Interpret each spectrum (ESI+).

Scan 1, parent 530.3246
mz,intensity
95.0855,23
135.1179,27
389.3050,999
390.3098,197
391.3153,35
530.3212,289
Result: LPE 22:4, C27H48NO7P, [M+H]+; lysophosphatidylethanolamine by its class-specific fragments. It comes off at 8.7 min.

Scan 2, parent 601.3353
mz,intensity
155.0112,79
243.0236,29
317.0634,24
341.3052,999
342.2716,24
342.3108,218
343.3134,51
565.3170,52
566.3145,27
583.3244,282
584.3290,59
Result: [M+H]+ of LPI 18:0, C27H53O12P. It comes off at 9.4 min.

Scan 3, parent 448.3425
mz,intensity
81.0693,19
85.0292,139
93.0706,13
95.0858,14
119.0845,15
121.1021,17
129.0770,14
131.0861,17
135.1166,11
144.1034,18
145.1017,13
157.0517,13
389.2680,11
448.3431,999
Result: Lipid: CAR 20:4 (C27H45NO4, [M+H]+). It comes off at 8.5 min.

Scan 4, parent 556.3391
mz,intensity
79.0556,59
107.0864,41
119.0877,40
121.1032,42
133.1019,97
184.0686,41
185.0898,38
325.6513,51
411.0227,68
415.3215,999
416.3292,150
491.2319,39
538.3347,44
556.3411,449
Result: Lipid: LPE 24:5 (C29H50NO7P, [M+H]+). It comes off at 9.0 min.

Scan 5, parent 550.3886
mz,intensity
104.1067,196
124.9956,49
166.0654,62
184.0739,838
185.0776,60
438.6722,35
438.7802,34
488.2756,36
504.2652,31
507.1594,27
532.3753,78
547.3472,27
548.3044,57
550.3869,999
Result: LPC 20:1, C28H56NO7P, [M+H]+; lysophosphatidylcholine by its class-specific fragments. The chain is known only by its carbons and double bonds. It comes off at 9.4 min.

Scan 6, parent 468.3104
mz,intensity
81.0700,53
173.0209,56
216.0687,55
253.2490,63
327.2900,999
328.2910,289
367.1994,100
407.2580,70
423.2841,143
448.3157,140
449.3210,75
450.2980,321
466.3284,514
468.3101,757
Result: LPE 17:0, C22H46NO7P, [M+H]+; lysophosphatidylethanolamine by its class-specific fragments. It comes off at 8.8 min.

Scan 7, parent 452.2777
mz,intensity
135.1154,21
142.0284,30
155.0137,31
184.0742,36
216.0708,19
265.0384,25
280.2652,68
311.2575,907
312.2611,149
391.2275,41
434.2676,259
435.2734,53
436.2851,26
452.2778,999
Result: LPE 16:1, C21H42NO7P, [M+H]+; lysophosphatidylethanolamine by its class-specific fragments. It comes off at 7.9 min.

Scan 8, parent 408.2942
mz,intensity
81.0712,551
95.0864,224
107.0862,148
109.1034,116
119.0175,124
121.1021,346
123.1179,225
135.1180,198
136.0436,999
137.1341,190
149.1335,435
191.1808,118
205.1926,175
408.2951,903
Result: C24H42NO2S+; most likely C24H41NO2S as [M+H]+. No structure assigned. It comes off at 8.9 min.
Possible structures for C24H41NO2S [M+H]+ (probability): COC(=O)C(N)CSCC=C(C)CCC=C(C)CCC=C(C)CCC=C(C)C 0.33 | COC(=O)C(CS)NCC=C(C)CCC=C(C)CCC=C(C)CCC=C(C)C 0.05 | COC(=O)C(N)CSC(C=C(C)CCC=C(C)C)CC=C(C)CCC=C(C)C 0.03 | other 0.59

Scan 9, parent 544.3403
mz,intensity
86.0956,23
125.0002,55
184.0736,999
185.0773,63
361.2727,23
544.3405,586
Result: C28H51NO7P+; most likely C28H50NO7P as [M+H]+. No structure assigned. It comes off at 8.1 min.

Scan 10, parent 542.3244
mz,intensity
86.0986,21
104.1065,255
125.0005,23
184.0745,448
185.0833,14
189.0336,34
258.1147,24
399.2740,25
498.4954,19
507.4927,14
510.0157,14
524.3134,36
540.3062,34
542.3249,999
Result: Lipid: LPC 20:5 (C28H48NO7P, [M+H]+). Double-bond position and branching are not determined. It comes off at 7.9 min.

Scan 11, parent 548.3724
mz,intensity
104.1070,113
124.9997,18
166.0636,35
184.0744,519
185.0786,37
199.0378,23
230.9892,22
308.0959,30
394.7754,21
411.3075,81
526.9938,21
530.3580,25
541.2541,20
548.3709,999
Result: lysophosphatidylcholine; LPC 20:2; C28H54NO7P; [M+H]+. It comes off at 8.9 min.

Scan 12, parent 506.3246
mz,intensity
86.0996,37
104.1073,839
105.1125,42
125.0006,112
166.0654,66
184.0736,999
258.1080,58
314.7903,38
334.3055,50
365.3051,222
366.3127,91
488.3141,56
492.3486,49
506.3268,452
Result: The ion is C25H49NO7P+. It comes off at 8.8 min.

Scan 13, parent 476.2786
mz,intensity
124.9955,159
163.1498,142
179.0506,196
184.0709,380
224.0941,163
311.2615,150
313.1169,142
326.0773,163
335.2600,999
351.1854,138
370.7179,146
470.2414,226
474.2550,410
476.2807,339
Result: Level 4: C23H43NO7P+. It comes off at 7.7 min.

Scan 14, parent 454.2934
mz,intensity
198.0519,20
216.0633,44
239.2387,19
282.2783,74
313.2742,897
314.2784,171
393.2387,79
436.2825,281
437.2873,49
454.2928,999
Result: Level 3: LPE 16:0 | C21H44NO7P | [M+H]+. It comes off at 8.4 min.

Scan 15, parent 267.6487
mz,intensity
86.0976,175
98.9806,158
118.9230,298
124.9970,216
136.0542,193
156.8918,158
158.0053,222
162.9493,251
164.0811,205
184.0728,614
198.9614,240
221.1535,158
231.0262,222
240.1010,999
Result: Unknown. It comes off at 8.3 min.

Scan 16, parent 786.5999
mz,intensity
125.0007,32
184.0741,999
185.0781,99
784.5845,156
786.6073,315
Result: Lipid: PC 36:2 (C44H84NO8P, [M+H]+). It comes off at 9.3 min.

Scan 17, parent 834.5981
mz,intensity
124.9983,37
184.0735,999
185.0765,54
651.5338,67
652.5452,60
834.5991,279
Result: PC 40:6, C48H84NO8P, [M+H]+; phosphatidylcholine by its class-specific fragments. It comes off at 8.4 min.

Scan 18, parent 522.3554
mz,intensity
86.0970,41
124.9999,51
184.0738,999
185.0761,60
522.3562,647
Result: The ion is C26H53NO7P+. Class: Glycerophospholipids. It comes off at 8.6 min.

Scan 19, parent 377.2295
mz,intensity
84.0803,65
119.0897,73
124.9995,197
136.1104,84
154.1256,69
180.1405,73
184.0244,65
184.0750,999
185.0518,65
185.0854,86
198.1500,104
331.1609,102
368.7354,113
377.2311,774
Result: No annotation. It comes off at 8.7 min.

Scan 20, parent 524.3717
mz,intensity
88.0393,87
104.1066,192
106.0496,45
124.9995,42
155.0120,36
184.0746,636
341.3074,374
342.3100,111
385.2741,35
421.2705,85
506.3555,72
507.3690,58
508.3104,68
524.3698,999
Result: Lipid: LPC 18:0 (C26H54NO7P, [M+H]+). It comes off at 9.4 min.

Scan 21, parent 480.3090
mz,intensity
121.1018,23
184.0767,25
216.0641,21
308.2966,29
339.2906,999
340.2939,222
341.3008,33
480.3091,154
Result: Level 3: LPE 18:1 | C23H46NO7P | [M+H]+. It comes off at 8.5 min.

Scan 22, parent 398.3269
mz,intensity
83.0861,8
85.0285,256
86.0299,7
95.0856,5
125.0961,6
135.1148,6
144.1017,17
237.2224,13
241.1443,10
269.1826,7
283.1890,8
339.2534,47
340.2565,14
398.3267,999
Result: [M+H]+ of CAR 16:1, C23H43NO4 (rule-based lipid annotation). It comes off at 8.2 min.

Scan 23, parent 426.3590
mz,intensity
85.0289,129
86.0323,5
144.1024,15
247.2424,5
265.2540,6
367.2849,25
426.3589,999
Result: [M+H]+ of CAR 18:1, C25H47NO4 (rule-based lipid annotation). It comes off at 9.0 min.

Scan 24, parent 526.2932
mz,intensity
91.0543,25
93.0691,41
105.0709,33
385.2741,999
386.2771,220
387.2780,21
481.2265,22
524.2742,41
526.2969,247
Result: Fragments are those of a lysophosphatidylethanolamine. Mass fits LPE 22:6, C27H44NO7P, as [M+H]+. It comes off at 8.1 min.

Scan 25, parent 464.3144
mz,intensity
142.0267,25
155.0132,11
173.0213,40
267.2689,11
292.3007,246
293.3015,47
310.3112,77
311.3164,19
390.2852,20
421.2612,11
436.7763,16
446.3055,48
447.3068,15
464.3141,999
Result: Tentative: LPE O-18:2 (C23H46NO6P, [M+H]+). Double-bond position and branching are not determined. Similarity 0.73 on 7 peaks. It comes off at 8.8 min.

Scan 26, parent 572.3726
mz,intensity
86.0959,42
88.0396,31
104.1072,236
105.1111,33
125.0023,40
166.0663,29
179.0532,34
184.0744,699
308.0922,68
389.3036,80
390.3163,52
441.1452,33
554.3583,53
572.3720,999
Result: Lipid: LPC 22:4 (C30H54NO7P, [M+H]+). It comes off at 8.8 min.

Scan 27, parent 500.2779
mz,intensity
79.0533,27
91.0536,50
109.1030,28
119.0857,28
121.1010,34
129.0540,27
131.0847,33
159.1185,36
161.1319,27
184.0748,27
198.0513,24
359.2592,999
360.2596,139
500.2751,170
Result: Lipid: LPE 20:5 (C25H42NO7P, [M+H]+). It comes off at 7.7 min.

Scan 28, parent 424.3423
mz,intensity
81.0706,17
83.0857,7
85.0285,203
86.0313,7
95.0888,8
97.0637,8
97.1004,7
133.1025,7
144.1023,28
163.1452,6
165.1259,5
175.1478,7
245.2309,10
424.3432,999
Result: The ion is C25H46NO4+. Class: Fatty Acyls. It comes off at 8.5 min.

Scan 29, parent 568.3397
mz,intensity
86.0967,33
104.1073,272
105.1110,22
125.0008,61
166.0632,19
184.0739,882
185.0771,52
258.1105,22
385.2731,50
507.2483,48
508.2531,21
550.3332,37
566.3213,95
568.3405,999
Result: Level 3: LPC 22:6 | C30H50NO7P | [M+H]+. It comes off at 8.2 min.

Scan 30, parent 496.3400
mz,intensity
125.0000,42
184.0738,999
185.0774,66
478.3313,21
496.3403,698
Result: The ion is C24H51NO7P+. Class: Glycerophospholipids. It comes off at 8.3 min.

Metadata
Source: Mus musculus
Instrument: Bruker impact HD (Q-TOF)
Study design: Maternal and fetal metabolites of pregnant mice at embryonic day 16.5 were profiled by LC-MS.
This injection: time: embryonic day 16.5
Study: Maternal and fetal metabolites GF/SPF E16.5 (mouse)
